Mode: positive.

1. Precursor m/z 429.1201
strong (>30%): 95.085 [C7H11+] 123.080 [C8H11O+] 167.033 [C8H7O4+] 193.049 [C10H9O4+] 195.028 [C9H7O5+] 291.122 [C16H19O5+]
medium (5-30%): 67.054 [C5H7+] 79.054 [C6H7+] 81.033 [C5H5O+] 81.070 [C6H9+] 105.070 [C8H9+] 123.044 [C7H7O2+] 141.091 [C8H13O2+] 151.038 [C8H7O3+] 169.049 [C8H9O4+] 177.054 [C10H9O3+] 189.054 [C11H9O3+] 205.049 [C11H9O4+] 214.107 221.044 [C11H9O5+] 245.117 [C15H17O3+] 273.111 [C16H17O4+] 292.125 369.037 412.283
weak (<5%): 55.054 [C4H7+] 124.083 227.106 [C15H15O2+]
Result: C19H25O9S+; most likely C19H24O9S as [M+H]+. No structure assigned. RT 197 s.

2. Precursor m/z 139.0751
strong (>30%): 93.070 [C7H9+] 97.065 [C6H9O+] 120.044 121.064 [C8H9O+] 139.075 [precursor]
medium (5-30%): 55.018 [C3H3O+] 55.054 [C4H7+] 56.965 57.034 [C3H5O+] 67.054 [C5H7+] 69.033 [C4H5O+] 69.070 [C5H9+] 74.096 79.054 [C6H7+] 81.070 [C6H9+] 83.049 [C5H7O+] 91.054 [C7H7+] 95.049 [C6H7O+] 95.085 [C7H11+] 97.028 [C5H5O2+] 111.044 [C6H7O2+] 111.080 [C7H11O+] 121.028 121.047 121.101
weak (<5%): 65.039 [C5H5+] 71.049 [C4H7O+] 83.085 [C6H11+] 94.065 94.073 98.023 110.060 112.075 115.039 121.040 122.068
Result: Ion formula C8H11O2+; adduct and structure open. RT 198 s.

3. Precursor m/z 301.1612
strong (>30%): 163.072 [C6H7N6+]
medium (5-30%): 165.088 [C6H9N6+] 177.088 195.098 [C7H11N6O+] 225.109 [C8H13N6O2+] 239.124 [C9H15N6O2+]
Result: C11H21N6O4+; most likely C11H20N6O4 as [M+H]+. No structure assigned. RT 199 s.
Ranked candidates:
- 0.18 COCNc1nc(N(CO)COC)nc(N(CO)COC)n1 as [M+H-H2O]+
- 0.07 COCNc1nc(NC(C)=O)nc(N(COC)COC)n1 as [M+H]+
- 0.06 COCN(CO)c1nc(NCO)nc(N(COC)COC)n1 as [M+H-H2O]+
- 0.04 COCNc1nc(N(C)COC)nc(N(C=O)COC)n1 as [M+H]+
- 0.65 other

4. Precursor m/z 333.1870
strong (>30%): 163.072 [C6H7N6+] 165.088 [C6H9N6+] 195.098 225.109
medium (5-30%): 121.064 [C8H9O+] 177.088 [C7H9N6+] 239.124 [C9H15N6O2+]
weak (<5%): 207.098 271.151 [C10H19N6O3+]
Result: C12H25N6O5+; most likely C12H24N6O5 as [M+H]+. No structure assigned. RT 199 s.
Ranked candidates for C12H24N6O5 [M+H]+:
- 0.47 COCN(COC)c1nc(NCO)nc(N(COC)COC)n1
- 0.30 COCNc1nc(N(CO)COC)nc(N(COC)COC)n1
- 0.23 other

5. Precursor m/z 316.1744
strong (>30%): 69.033 [C4H5O+] 129.054 [C6H9O3+] 135.080 [C9H11O+] 147.065 [C6H11O4+] 165.075 [C6H13O5+] 177.088
medium (5-30%): 81.070 [C6H9+] 83.049 [C5H7O+] 85.028 [C4H5O2+] 86.096 87.044 [C4H7O2+] 99.044 [C5H7O2+] 102.091 103.039 [C4H7O3+] 107.085 [C8H11+] 111.044 [C6H7O2+] 119.085 [C9H11+] 121.064 [C8H9O+] 121.101 [C9H13+] 123.116 [C9H15+] 151.072 160.016 163.072 167.106 [C10H15O2+] 172.096 [C8H14NO3+] 185.117 [C10H17O3+] 207.098 213.095 216.122 [C10H18NO4+] 245.154 258.065 270.064 270.205 275.013 288.074 296.145
Result: Ion formula C15H26NO6+; adduct and structure open. RT 201 s.

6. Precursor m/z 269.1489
strong (>30%): 223.144 [C12H19N2O2+] 224.128 [C12H18NO3+] 269.150 [precursor]
medium (5-30%): 138.127 [C9H16N+] 156.065 [C7H10NO3+] 177.088 178.122 [C11H16NO+] 198.112 [C10H16NO3+] 241.154 [C12H21N2O3+] 252.122 [C13H18NO4+]
weak (<5%): 82.064 86.059 86.095 114.055 [C5H8NO2+] 136.060 [C4H10NO4+] 150.054 [C8H8NO2+] 152.106 [C9H14NO+] 156.101 [C8H14NO2+] 163.072 180.101 [C10H14NO2+] 195.149 [C11H19N2O+] 196.133 [C11H18NO2+] 206.117 [C12H16NO2+] 209.116 [C12H17O3+] 212.078 [C9H12N2O4+•] 218.081 225.131 225.159 [C12H21N2O2+] 228.060 233.116 246.071 247.092 252.068
Result: Best ion formula, uncertain: C13H21N2O4+. RT 202 s.

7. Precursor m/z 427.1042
strong (>30%): 81.070 [C6H9+] 95.085 [C7H11+] 113.005 [C5H5OS+] 123.044 [C7H7O2+] 123.080 [C8H11O+] 167.033 [C8H7O4+] 169.049 [C8H9O4+] 175.075 [C11H11O2+] 193.049 [C10H9O4+] 195.028 [C9H7O5+] 213.057 [C10H13O3S+] 231.067 [C10H15O4S+] 233.044 [C12H9O5+] 259.063 [C11H15O5S+] 261.039 [C13H9O6+] 273.111 [C16H17O4+] 279.049 [C13H11O7+] 291.121 [C16H19O5+] 363.088 [C18H19O6S+] 427.104 [precursor]
medium (5-30%): 79.054 [C6H7+] 105.070 [C8H9+] 113.042 [C6H9S+] 119.085 [C9H11+] 131.052 [C6H11OS+] 167.052 [C9H11OS+] 193.085 [C11H13O3+] 195.047 [C10H11O2S+] 205.049 [C11H9O4+] 223.042 [C11H11O3S+] 241.052 [C11H13O4S+] 345.077 [C18H17O5S+] 373.073 [C19H17O6S+] 381.100 [C18H21O7S+] 391.083 [C19H19O7S+] 409.094 [C19H21O8S+]
Result: C19H23O9S+; most likely C19H22O9S as [M+H]+. No structure assigned. RT 203 s.
Ranked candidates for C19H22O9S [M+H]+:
- 0.20 Cyclosulfoxicurvularin, CC1CCCC2C(C(=O)c3c(O)cc(O)cc3CC(=O)O1)C(O)(C(=O)O)C[S+]2[O-]
- 0.80 other

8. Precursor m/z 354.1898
strong (>30%): 145.101 [C11H13+] 159.116 [C12H15+] 177.127 [C12H17O+] 179.106 [C11H15O2+] 205.122 [C13H17O2+] 223.132 [C13H19O3+] 293.132 354.191 [precursor]
medium (5-30%): 81.070 [C6H9+] 99.044 [C5H7O2+] 99.080 [C6H11O+] 114.055 [C5H8NO2+] 119.085 [C9H11+] 126.055 [C6H8NO2+] 132.065 [C5H10NO3+] 133.101 [C10H13+] 144.065 [C6H10NO3+] 156.065 [C7H10NO3+] 161.096 [C11H13O+] 163.111 [C11H15O+] 175.111 [C12H15O+] 187.111 [C13H15O+] 193.122 [C12H17O2+] 206.125 224.135 252.159 [C14H22NO3+] 318.170 [C18H24NO4+] 336.180 [C18H26NO5+]
weak (<5%): 95.085 [C7H11+] 123.080 [C8H11O+] 143.085 [C11H11+] 195.137 [C12H19O2+] 217.081 219.138 [C14H19O2+] 301.141 325.158
Result: Ion formula C18H28NO6+; adduct and structure open. RT 204 s.

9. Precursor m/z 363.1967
strong (>30%): 163.072 [C6H7N6+] 177.088 [C7H9N6+] 207.098
medium (5-30%): 225.109 231.064 239.124 255.119 269.135 [C10H17N6O3+] 303.049
weak (<5%): 208.102 283.150 [C11H19N6O3+]
Result: C13H27N6O6+; most likely C13H26N6O6 as [M+H]+. No structure assigned. Likely class: Organonitrogen compounds. RT 204 s.
Ranked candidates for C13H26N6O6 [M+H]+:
- 0.46 COCN(CO)c1nc(N(CO)COC)nc(N(COC)COC)n1
- 0.23 COCN(COC)c1nc(N(CO)CO)nc(N(COC)COC)n1
- 0.31 other

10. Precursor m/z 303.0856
strong (>30%): 217.085 [C13H13O3+] 231.065 [C13H11O4+] 261.075 [C14H13O5+]
medium (5-30%): 95.049 [C6H7O+] 113.059 [C6H9O2+] 187.075 [C12H11O2+] 191.070 [C11H11O3+] 215.070 [C13H11O3+] 218.089 233.080 [C13H13O4+] 243.064 [C14H11O4+] 257.044 [C14H9O5+] 258.065 262.078 303.085 [precursor]
weak (<5%): 275.055 [C14H11O6+]
Result: Ion formula C16H15O6+; adduct and structure open. RT 206 s.

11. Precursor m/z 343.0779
strong (>30%): 283.057 [C14H12NaO5+] 343.078 [precursor]
medium (5-30%): 102.091 123.117 257.078 [C13H14NaO4+] 265.046 [C14H10NaO4+] 301.067 [C14H14NaO6+]
weak (<5%): 81.070 [C6H9+] 86.096 147.117 182.117 203.104 284.060 310.071
Result: C16H16NaO7+; most likely C16H16O7 as [M+Na]+. No structure assigned. RT 207 s.

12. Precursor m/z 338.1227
strong (>30%): 217.085 [C13H13O3+] 261.075 [C14H13O5+] 303.085 [C16H15O6+]
medium (5-30%): 154.086 [C8H12NO2+] 233.080 [C13H13O4+] 243.064 [C14H11O4+] 262.078 304.089 319.153 320.157
weak (<5%): 215.070 [C13H11O3+] 218.089
Result: C16H20NO7+; most likely C16H16O7 as [M+NH4]+. No structure assigned. RT 207 s.

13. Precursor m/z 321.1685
strong (>30%): 95.049 [C6H7O+] 191.070 [C11H11O3+] 303.158 [C18H23O4+]
medium (5-30%): 67.054 [C5H7+] 79.054 [C6H7+] 107.085 [C8H11+] 155.034 [C7H7O4+] 163.111 [C11H15O+] 165.054 [C9H9O3+] 191.106 [C12H15O2+] 235.096 [C13H15O4+] 261.075 285.148 [C18H21O3+] 304.162 321.167 [precursor]
weak (<5%): 217.085 [C13H13O3+] 231.065 271.132 [C17H19O3+]
Result: Ion formula C18H25O5+; adduct and structure open. RT 207 s.

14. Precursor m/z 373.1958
strong (>30%): 373.198 [precursor]
medium (5-30%): 72.081 [C4H10N+] 81.070 [C6H9+] 84.081 [C5H10N+] 102.091 [C5H12NO+] 123.116 [C9H15+] 146.081 [C6H12NO3+] 193.138 200.128 [C10H18NO3+] 216.122 [C10H18NO4+] 218.138 [C10H20NO4+] 219.098 225.159 [C12H21N2O2+] 228.123 [C11H18NO4+] 246.133 [C11H20NO5+] 253.154 [C13H21N2O3+] 345.201 [C16H29N2O6+]
weak (<5%): 86.060 [C4H8NO+] 86.096 [C5H12N+] 98.096 [C6H12N+] 128.107 [C7H14NO+] 129.054 [C6H9O3+] 145.049 [C6H9O4+] 147.065 [C6H11O4+] 159.065 [C7H11O4+] 165.088 170.059 [C11H8NO+] 179.154 [C11H19N2+] 201.088 202.107 [C9H16NO4+] 207.149 [C12H19N2O+] 265.159 341.062 346.149 346.203 355.187
Result: Ion formula C17H29N2O7+; adduct and structure open. RT 207 s.

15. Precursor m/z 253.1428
strong (>30%): 163.075 [C10H11O2+] 189.127 [C13H17O+] 207.137 [C13H19O2+] 217.122 [C14H17O2+] 235.132 [C14H19O3+]
medium (5-30%): 57.034 81.070 [C6H9+] 91.054 [C7H7+] 93.070 [C7H9+] 95.085 [C7H11+] 105.070 [C8H9+] 107.085 [C8H11+] 109.064 [C7H9O+] 117.070 [C9H9+] 119.085 [C9H11+] 133.101 [C10H13+] 135.080 [C9H11O+] 143.085 145.101 [C11H13+] 147.116 [C11H15+] 151.038 [C8H7O3+] 151.074 [C9H11O2+] 157.101 [C12H13+] 161.096 [C11H13O+] 171.116 175.111 199.111 [C14H15O+] 208.143 218.125 235.166 236.136 253.139
weak (<5%): 109.101 [C8H13+] 161.132 [C12H17+] 189.091 212.127
Result: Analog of 9a-hydroxy-3,4a,5-trimethyl-5,6,7,8,8a,9-hexahydro-4H-benzo[f][1]benzofuran-2-one (CC1=C2CC3(C)C(C)CCCC3CC2(O)OC1=O); mass difference +1.9793, +O -CH2. (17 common, 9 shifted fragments) That gives C14H20O4 ([M+H]+). The link is tentative. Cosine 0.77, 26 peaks. RT 208 s.

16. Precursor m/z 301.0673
strong (>30%): 257.078 [C13H14NaO4+] 283.057 [C14H12NaO5+] 301.067 [precursor]
medium (5-30%): 258.081 265.046 284.060
Result: C14H14NaO6+; most likely C14H14O6 as [M+Na]+. No structure assigned. RT 210 s.
Ranked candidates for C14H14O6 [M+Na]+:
- 0.12 Alternarienonic acid, COc1cc(O)c(C(=O)O)c(C2=C(C)CC(O)C2=O)c1
- 0.03 COc1cc(O)c2c(c1)C(C(=O)O)=C(C)CC(O)C2=O
- 0.85 other

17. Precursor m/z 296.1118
strong (>30%): 217.085 [C13H13O3+] 261.075 [C14H13O5+]
medium (5-30%): 86.096 189.090 [C12H13O2+] 215.070 [C13H11O3+] 218.089 233.080 [C13H13O4+] 235.096 [C13H15O4+] 243.064 [C14H11O4+] 250.107 [C13H16NO4+] 262.078 278.102 [C14H16NO5+]
weak (<5%): 175.075 [C11H11O2+] 193.013 [C9H5O5+] 211.024 [C9H7O6+] 291.053
Result: Ion formula C14H18NO6+; adduct and structure open. RT 210 s.

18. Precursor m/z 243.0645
strong (>30%): 243.064 [precursor]
medium (5-30%): 184.051 [C12H8O2+•] 187.075 [C12H11O2+] 215.070 [C13H11O3+]
weak (<5%): 67.018 [C4H3O+] 128.062 144.057 155.048 [C11H7O+] 156.056 157.064 [C11H9O+] 159.080 [C11H11O+] 167.049 [C12H7O+] 169.064 [C12H9O+] 171.080 [C12H11O+] 172.051 177.054 [C10H9O3+] 183.044 [C12H7O2+] 188.078 197.059 [C13H9O2+] 199.075 [C13H11O2+] 200.046 [C12H8O3+•] 201.053 [C12H9O3+] 211.038 [C13H7O3+] 216.073 228.041 233.080
Result: Ion formula C14H11O4+; adduct and structure open. May be an in-source fragment. RT 210 s.

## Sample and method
Organism: Alternaria
Instrument: Q Exactive
Study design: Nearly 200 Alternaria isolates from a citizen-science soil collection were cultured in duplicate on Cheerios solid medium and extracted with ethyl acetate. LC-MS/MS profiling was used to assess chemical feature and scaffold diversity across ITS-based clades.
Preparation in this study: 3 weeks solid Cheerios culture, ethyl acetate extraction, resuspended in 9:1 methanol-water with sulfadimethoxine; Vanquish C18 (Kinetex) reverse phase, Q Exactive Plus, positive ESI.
Time: 3 weeks
Method: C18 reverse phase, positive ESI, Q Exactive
Material: fungal culture extract
Extract: ethyl acetate
Project: Chemical and Genetic Fungal Diversity
